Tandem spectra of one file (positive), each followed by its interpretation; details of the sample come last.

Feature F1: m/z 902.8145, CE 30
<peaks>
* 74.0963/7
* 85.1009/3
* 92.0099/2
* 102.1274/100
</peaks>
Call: Composition C57H108NO6+; not identified further. Elutes at 24.2 min.

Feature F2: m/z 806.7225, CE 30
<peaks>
* 69.0698/33 "C5H9+"
* 81.0697/45 "C6H9+"
* 83.0854/30 "C6H11+"
* 95.0854/48 "C7H11+"
* 97.1009/29 "C7H13+"
* 109.1008/29 "C8H13+"
* 121.1009/25 "C9H13+"
* 135.1163/22 "C10H15+"
* 535.4702/100 "C34H63O4+"
* 547.4704/33 "C35H63O4+"
</peaks>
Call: Level 3: TG 47:2 | C50H92O6 | [M+NH4]+. Elutes at 24.3 min.

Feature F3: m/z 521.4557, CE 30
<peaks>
* 57.0699/74 "C4H9+"
* 67.0541/59 "C5H7+"
* 69.0697/52 "C5H9+"
* 71.0853/71 "C5H11+"
* 81.0695/70 "C6H9+"
* 83.0854/76 "C6H11+"
* 95.0852/100 "C7H11+"
* 97.1007/46 "C7H13+"
* 109.1005/51 "C8H13+"
* 521.4524/73 "precursor"
</peaks>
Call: Composition C33H61O4+; not identified further. Elutes at 24.3 min.

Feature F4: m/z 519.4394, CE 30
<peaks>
* 55.0543/53 "C4H7+"
* 67.0541/65 "C5H7+"
* 69.0698/85 "C5H9+"
* 81.0696/100 "C6H9+"
* 83.0854/80 "C6H11+"
* 95.0852/95 "C7H11+"
* 109.1006/63 "C8H13+"
* 121.1010/79 "C9H13+"
* 135.1161/57 "C10H15+"
* 519.4398/78 "precursor"
</peaks>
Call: Composition C33H59O4+; not identified further. Likely class: Glycerolipids. Elutes at 24.1 min.

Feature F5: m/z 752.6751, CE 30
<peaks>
* 57.0700/72 "C4H9+"
* 71.0852/59 "C5H11+"
* 81.0697/55 "C6H9+"
* 83.0854/46 "C6H11+"
* 85.1009/45 "C6H13+"
* 95.0852/71 "C7H11+"
* 109.1008/40 "C8H13+"
* 479.4066/84 "C30H55O4+"
* 493.4241/57 "C31H57O4+"
* 537.4885/100
</peaks>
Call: Lipid: TG 43:1 (C46H86O6, [M+NH4]+). Elutes at 24.0 min.

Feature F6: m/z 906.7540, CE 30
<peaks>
* 67.0544/44 "C5H7+"
* 69.0697/62 "C5H9+"
* 81.0698/60 "C6H9+"
* 83.0855/47 "C6H11+"
* 92.0080/46
* 93.0701/42 "C7H9+"
* 95.0853/64 "C7H11+"
* 121.1011/49 "C9H13+"
* 135.1172/50 "C10H15+"
* 561.4843/100 "C36H65O4+"
</peaks>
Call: [M+NH4]+ of TG 55:8, C58H96O6 (rule-based lipid annotation). Sum composition; the individual chains are not resolved. Elutes at 24.0 min.

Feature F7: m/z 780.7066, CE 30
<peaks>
* 57.0699/40 "C4H9+"
* 69.0698/41 "C5H9+"
* 71.0853/41 "C5H11+"
* 81.0697/49 "C6H9+"
* 83.0851/54 "C6H11+"
* 85.1010/40 "C6H13+"
* 95.0855/100 "C7H11+"
* 109.1008/65 "C8H13+"
* 509.4486/64
* 521.4592/46
</peaks>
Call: Composition C48H94NO6+; not identified further. Elutes at 24.2 min.

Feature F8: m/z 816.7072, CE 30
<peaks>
* 57.0701/30 "C4H9+"
* 67.0541/38 "C5H7+"
* 81.0694/48 "C6H9+"
* 83.0855/35 "C6H11+"
* 95.0855/67 "C7H11+"
* 109.1009/27 "C8H13+"
* 121.1010/30 "C9H13+"
* 233.1880/29
* 545.4576/26
* 549.4869/100 "C35H65O4+"
</peaks>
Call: Lipid: TG 48:4 (C51H90O6, [M+NH4]+). Only the total of carbons and double bonds is known. Elutes at 24.1 min.

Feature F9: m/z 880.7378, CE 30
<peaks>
* 67.0540/64 "C5H7+"
* 69.0698/49 "C5H9+"
* 81.0698/67 "C6H9+"
* 83.0855/54 "C6H11+"
* 93.0694/38 "C7H9+"
* 95.0855/100 "C7H11+"
* 97.1013/42 "C7H13+"
* 109.1008/57 "C8H13+"
* 145.1010/38 "C11H13+"
* 561.4850/66 "C36H65O4+"
</peaks>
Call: Ion formula probably C56H98NO6+. Elutes at 23.9 min.

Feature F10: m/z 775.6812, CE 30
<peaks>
* 57.0698/47 "C4H9+"
* 67.0541/47 "C5H7+"
* 69.0697/46 "C5H9+"
* 81.0697/80 "C6H9+"
* 92.0097/81
* 95.0852/82 "C7H11+"
* 109.1009/58 "C8H13+"
* 121.1010/59 "C9H13+"
* 521.4562/100 "C33H61O4+"
* 547.4688/59 "C35H63O4+"
</peaks>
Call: C49H91O6+; most likely C49H90O6 as [M+H]+. No structure assigned. Elutes at 24.1 min.

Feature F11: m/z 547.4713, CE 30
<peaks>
* 67.0542/55 "C5H7+"
* 69.0697/86 "C5H9+"
* 81.0697/100 "C6H9+"
* 83.0852/65 "C6H11+"
* 95.0852/82 "C7H11+"
* 97.1010/53 "C7H13+"
* 109.1006/40 "C8H13+"
* 121.1007/53 "C9H13+"
* 135.1164/48 "C10H15+"
* 547.4689/70 "precursor"
</peaks>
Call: Composition C35H63O4+; not identified further. Elutes at 24.3 min.

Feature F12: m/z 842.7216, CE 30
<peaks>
* 67.0541/62 "C5H7+"
* 71.0854/43 "C5H11+"
* 81.0697/82 "C6H9+"
* 83.0854/52 "C6H11+"
* 93.0696/44 "C7H9+"
* 95.0853/100 "C7H11+"
* 109.1007/60 "C8H13+"
* 121.1008/55 "C9H13+"
* 521.4548/99 "C33H61O4+"
* 575.5007/51 "C37H67O4+"
</peaks>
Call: triacylglycerol; TG 50:5; C53H92O6; [M+NH4]+. Elutes at 24.0 min.

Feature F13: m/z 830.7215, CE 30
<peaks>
* 67.0542/53 "C5H7+"
* 71.0854/45 "C5H11+"
* 81.0697/87 "C6H9+"
* 83.0854/51 "C6H11+"
* 93.0697/43 "C7H9+"
* 95.0852/100 "C7H11+"
* 109.1008/52 "C8H13+"
* 121.1009/72 "C9H13+"
* 135.1164/46 "C10H15+"
* 535.4702/86 "C34H63O4+"
</peaks>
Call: Lipid: TG 49:4 (C52H92O6, [M+NH4]+). Elutes at 24.2 min.

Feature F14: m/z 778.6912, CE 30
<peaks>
* 57.0700/52 "C4H9+"
* 69.0697/57 "C5H9+"
* 71.0854/53 "C5H11+"
* 81.0697/79 "C6H9+"
* 83.0854/69 "C6H11+"
* 95.0855/98 "C7H11+"
* 121.1009/59 "C9H13+"
* 507.4402/100 "C32H59O4+"
* 519.4390/51 "C33H59O4+"
* 535.4709/86 "C34H63O4+"
</peaks>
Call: triacylglycerol; TG 45:2; C48H88O6; [M+NH4]+. Elutes at 23.9 min.

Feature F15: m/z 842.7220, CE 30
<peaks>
* 67.0542/63 "C5H7+"
* 69.0698/60 "C5H9+"
* 81.0697/99 "C6H9+"
* 93.0696/73 "C7H9+"
* 95.0855/100 "C7H11+"
* 121.1008/88 "C9H13+"
* 135.1163/67 "C10H15+"
* 311.2570/94 "C19H35O3+"
* 547.4709/87 "C35H63O4+"
* 571.4720/55 "C37H63O4+"
</peaks>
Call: triacylglycerol; TG 50:5; C53H92O6; [M+NH4]+. Elutes at 23.9 min.

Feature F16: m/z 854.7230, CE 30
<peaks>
* 67.0541/44 "C5H7+"
* 69.0698/40 "C5H9+"
* 81.0695/61 "C6H9+"
* 83.0855/70 "C6H11+"
* 92.0094/100
* 95.0852/71 "C7H11+"
* 97.1012/40 "C7H13+"
* 105.0697/36 "C8H9+"
* 109.1009/53 "C8H13+"
* 535.4722/88 "C34H63O4+"
</peaks>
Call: Ion formula probably C54H96NO6+. Elutes at 24.0 min.

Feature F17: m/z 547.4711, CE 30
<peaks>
* 67.0541/59 "C5H7+"
* 69.0698/84 "C5H9+"
* 81.0697/100 "C6H9+"
* 83.0854/73 "C6H11+"
* 95.0854/78 "C7H11+"
* 97.1008/51 "C7H13+"
* 109.1008/36 "C8H13+"
* 121.1008/61 "C9H13+"
* 135.1165/51 "C10H15+"
* 547.4714/69 "precursor"
</peaks>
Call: Composition C35H63O4+; not identified further. Elutes at 24.1 min.

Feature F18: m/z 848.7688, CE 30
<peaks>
* 60.0809/4
* 67.0539/2
* 71.0852/4 "C5H11+"
* 74.0963/13
* 83.0851/2
* 88.1120/100
* 92.0068/3
* 92.0127/3
* 95.0855/2
* 547.4686/2
</peaks>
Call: Composition C53H102NO6+; not identified further. Elutes at 24.0 min.

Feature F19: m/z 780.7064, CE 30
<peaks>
* 57.0700/49 "C4H9+"
* 81.0695/68 "C6H9+"
* 83.0855/42 "C6H11+"
* 95.0852/100 "C7H11+"
* 109.1008/59 "C8H13+"
* 507.4394/56 "C32H59O4+"
* 509.4572/85
* 521.4547/65 "C33H61O4+"
* 535.4700/70 "C34H63O4+"
* 549.4872/43 "C35H65O4+"
</peaks>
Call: [M+NH4]+ of TG 45:1, C48H90O6 (rule-based lipid annotation). Elutes at 24.3 min.

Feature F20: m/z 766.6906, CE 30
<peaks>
* 57.0700/68 "C4H9+"
* 69.0698/41 "C5H9+"
* 71.0852/66 "C5H11+"
* 81.0695/75 "C6H9+"
* 83.0854/57 "C6H11+"
* 95.0854/95 "C7H11+"
* 109.1007/75 "C8H13+"
* 493.4230/80 "C31H57O4+"
* 495.4395/90 "C31H59O4+"
* 521.4550/100 "C33H61O4+"
</peaks>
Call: Lipid: TG 44:1 (C47H88O6, [M+NH4]+). Elutes at 24.0 min.

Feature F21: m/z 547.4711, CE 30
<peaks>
* 55.0544/38 "C4H7+"
* 67.0542/56 "C5H7+"
* 69.0698/94 "C5H9+"
* 81.0698/100 "C6H9+"
* 83.0852/71 "C6H11+"
* 95.0852/90 "C7H11+"
* 97.1010/51 "C7H13+"
* 121.1009/72 "C9H13+"
* 135.1161/63 "C10H15+"
* 547.4692/78 "precursor"
</peaks>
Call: Composition C35H63O4+; not identified further. Elutes at 24.2 min.

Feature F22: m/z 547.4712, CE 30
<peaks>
* 55.0543/40 "C4H7+"
* 67.0542/63 "C5H7+"
* 69.0698/85 "C5H9+"
* 81.0695/100 "C6H9+"
* 83.0854/75 "C6H11+"
* 95.0852/89 "C7H11+"
* 97.1010/53 "C7H13+"
* 121.1008/61 "C9H13+"
* 135.1164/66 "C10H15+"
* 547.4706/94 "precursor"
</peaks>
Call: Composition C35H63O4+; not identified further. Likely class: Glycerolipids. Elutes at 24.0 min.

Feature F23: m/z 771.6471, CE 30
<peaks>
* 57.0698/27 "C4H9+"
* 71.0854/26 "C5H11+"
* 81.0698/27 "C6H9+"
* 92.0082/27
* 95.0855/28 "C7H11+"
* 495.4401/25 "C31H59O4+"
* 515.4084/21
* 521.4542/30
* 543.4357/25 "C33H60NaO4+"
* 771.6433/100 "precursor"
</peaks>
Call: Ion formula probably C47H88NaO6+. Elutes at 24.1 min.

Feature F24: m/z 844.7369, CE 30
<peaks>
* 67.0541/31 "C5H7+"
* 69.0697/27 "C5H9+"
* 81.0695/51 "C6H9+"
* 83.0854/29 "C6H11+"
* 95.0854/49 "C7H11+"
* 97.1008/21 "C7H13+"
* 109.1008/25 "C8H13+"
* 121.1007/24 "C9H13+"
* 547.4713/63 "C35H63O4+"
* 573.4865/100 "C37H65O4+"
</peaks>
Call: triacylglycerol; TG 50:4; C53H94O6; [M+NH4]+. Only the total of carbons and double bonds is known. Elutes at 24.2 min.

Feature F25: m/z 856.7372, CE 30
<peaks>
* 67.0541/67 "C5H7+"
* 81.0695/97 "C6H9+"
* 83.0854/53 "C6H11+"
* 93.0694/56 "C7H9+"
* 95.0852/96 "C7H11+"
* 107.0854/55 "C8H11+"
* 121.1009/79 "C9H13+"
* 135.1163/62 "C10H15+"
* 311.2577/68 "C19H35O3+"
* 547.4717/100 "C35H63O4+"
</peaks>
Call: Level 3: TG 51:5 | C54H94O6 | [M+NH4]+. Elutes at 24.2 min.

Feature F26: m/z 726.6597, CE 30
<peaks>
* 57.0699/95 "C4H9+"
* 71.0855/49 "C5H11+"
* 81.0697/28 "C6H9+"
* 83.0853/24 "C6H11+"
* 85.1011/31 "C6H13+"
* 95.0853/43 "C7H11+"
* 109.1008/30 "C8H13+"
* 439.3776/42 "C27H51O4+"
* 453.3935/100 "C28H53O4+"
* 565.5170/28 "C36H69O4+"
</peaks>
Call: Lipid: TG 41:0 (C44H84O6, [M+NH4]+). Elutes at 24.0 min.

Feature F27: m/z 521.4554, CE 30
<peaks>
* 57.0700/84 "C4H9+"
* 67.0542/48 "C5H7+"
* 69.0698/66 "C5H9+"
* 71.0854/71 "C5H11+"
* 81.0695/92 "C6H9+"
* 83.0853/47 "C6H11+"
* 95.0852/100 "C7H11+"
* 97.1009/45 "C7H13+"
* 109.1008/44 "C8H13+"
* 521.4534/75 "precursor"
</peaks>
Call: Composition C33H61O4+; not identified further. Elutes at 24.1 min.

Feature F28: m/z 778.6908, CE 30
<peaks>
* 57.0700/57 "C4H9+"
* 67.0542/52 "C5H7+"
* 69.0698/61 "C5H9+"
* 71.0853/50 "C5H11+"
* 81.0695/83 "C6H9+"
* 83.0854/63 "C6H11+"
* 95.0852/100 "C7H11+"
* 109.1008/62 "C8H13+"
* 535.4699/64 "C34H63O4+"
* 563.4979/49
</peaks>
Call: Level 3: TG 45:2 | C48H88O6 | [M+NH4]+. Elutes at 24.1 min.

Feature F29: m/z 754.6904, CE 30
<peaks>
* 57.0700/43 "C4H9+"
* 71.0853/68 "C5H11+"
* 81.0695/62 "C6H9+"
* 85.1009/42 "C6H13+"
* 95.0856/81 "C7H11+"
* 109.1005/66 "C8H13+"
* 123.1164/44 "C9H15+"
* 481.4205/66
* 495.4430/66
* 509.4576/100
</peaks>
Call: Lipid: TG 43:0 (C46H88O6, [M+NH4]+). Elutes at 24.3 min.

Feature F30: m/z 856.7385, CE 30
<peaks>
* 67.0541/55 "C5H7+"
* 69.0698/60 "C5H9+"
* 81.0697/100 "C6H9+"
* 83.0854/61 "C6H11+"
* 93.0695/76 "C7H9+"
* 95.0854/97 "C7H11+"
* 121.1010/80 "C9H13+"
* 135.1163/50 "C10H15+"
* 311.2587/66 "C22H33N+•"
* 547.4714/59 "C35H63O4+"
</peaks>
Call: Composition C54H98NO6+; not identified further. Elutes at 24.1 min.

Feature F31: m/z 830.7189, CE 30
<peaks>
* 67.0541/53 "C5H7+"
* 69.0697/44 "C5H9+"
* 81.0697/100 "C6H9+"
* 95.0854/85 "C7H11+"
* 109.1009/49 "C8H13+"
* 121.1007/62 "C9H13+"
* 135.1164/48 "C10H15+"
* 535.4698/54 "C34H63O4+"
* 559.4729/57
* 561.4879/41 "C36H65O4+"
</peaks>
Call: [M+NH4]+ of TG 49:4, C52H92O6 (rule-based lipid annotation). Elutes at 24.1 min.

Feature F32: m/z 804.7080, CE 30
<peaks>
* 67.0542/45 "C5H7+"
* 69.0697/43 "C5H9+"
* 81.0699/80 "C6H9+"
* 83.0852/50 "C6H11+"
* 95.0851/100 "C7H11+"
* 109.1010/57 "C8H13+"
* 121.1005/58 "C9H13+"
* 135.1165/47 "C10H15+"
* 533.4571/76
* 535.4741/84
</peaks>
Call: [M+NH4]+ of TG 47:3, C50H90O6 (rule-based lipid annotation). Elutes at 24.1 min.

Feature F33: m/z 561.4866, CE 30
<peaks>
* 55.0545/42 "C4H7+"
* 67.0541/72 "C5H7+"
* 69.0697/78 "C5H9+"
* 81.0697/93 "C6H9+"
* 83.0854/87 "C6H11+"
* 95.0854/100 "C7H11+"
* 97.1009/63 "C7H13+"
* 121.1008/66 "C9H13+"
* 135.1161/58 "C10H15+"
* 561.4859/79 "precursor"
</peaks>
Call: Composition C36H65O4+; not identified further. Elutes at 24.3 min.

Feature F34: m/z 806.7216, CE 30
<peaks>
* 67.0542/21 "C5H7+"
* 69.0697/29 "C5H9+"
* 81.0697/38 "C6H9+"
* 83.0854/27 "C6H11+"
* 95.0852/46 "C7H11+"
* 97.1009/21 "C7H13+"
* 109.1008/28 "C8H13+"
* 123.1163/19 "C9H15+"
* 535.4697/100 "C34H63O4+"
* 547.4710/45 "C35H63O4+"
</peaks>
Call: triacylglycerol; TG 47:2; C50H92O6; [M+NH4]+. Elutes at 24.2 min.

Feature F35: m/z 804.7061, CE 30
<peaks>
* 57.0699/50 "C4H9+"
* 67.0541/46 "C5H7+"
* 69.0698/44 "C5H9+"
* 71.0853/45 "C5H11+"
* 81.0695/80 "C6H9+"
* 83.0854/49 "C6H11+"
* 95.0852/100 "C7H11+"
* 109.1007/57 "C8H13+"
* 533.4549/68 "C34H61O4+"
* 535.4698/100 "C34H63O4+"
</peaks>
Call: [M+NH4]+ of TG 47:3, C50H90O6 (rule-based lipid annotation). Only the total of carbons and double bonds is known. Elutes at 24.2 min.

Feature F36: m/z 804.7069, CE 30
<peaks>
* 67.0541/52 "C5H7+"
* 69.0698/45 "C5H9+"
* 81.0697/89 "C6H9+"
* 83.0854/47 "C6H11+"
* 95.0854/100 "C7H11+"
* 109.1008/52 "C8H13+"
* 121.1009/52 "C9H13+"
* 135.1163/45 "C10H15+"
* 533.4545/65 "C34H61O4+"
* 535.4698/74 "C34H63O4+"
</peaks>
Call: Lipid: TG 47:3 (C50H90O6, [M+NH4]+). Elutes at 24.0 min.

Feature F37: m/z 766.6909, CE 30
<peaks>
* 57.0700/57 "C4H9+"
* 71.0852/51 "C5H11+"
* 81.0695/47 "C6H9+"
* 83.0853/40 "C6H11+"
* 95.0852/69 "C7H11+"
* 109.1008/44 "C8H13+"
* 493.4228/100 "C31H57O4+"
* 495.4396/46 "C31H59O4+"
* 521.4540/54 "C33H61O4+"
* 523.4714/53 "C33H63O4+"
</peaks>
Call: Lipid: TG 44:1 (C47H88O6, [M+NH4]+). Only the total of carbons and double bonds is known. Elutes at 24.3 min.

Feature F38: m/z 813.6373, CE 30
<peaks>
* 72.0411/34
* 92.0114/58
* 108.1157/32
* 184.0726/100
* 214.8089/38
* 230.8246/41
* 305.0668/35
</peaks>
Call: Not annotated. Elutes at 24.1 min.

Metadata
Source: Mus musculus
Mass spectrometer: Thermo Q Exactive Orbitrap
Time: 96 h
Dose: 100 uM
Treatment: even-chain fatty acid mix (FA 16:0, FA 16:1(9Z))
Genotype: wild type
Material: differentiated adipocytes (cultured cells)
Strain: 3T3-L1
Study: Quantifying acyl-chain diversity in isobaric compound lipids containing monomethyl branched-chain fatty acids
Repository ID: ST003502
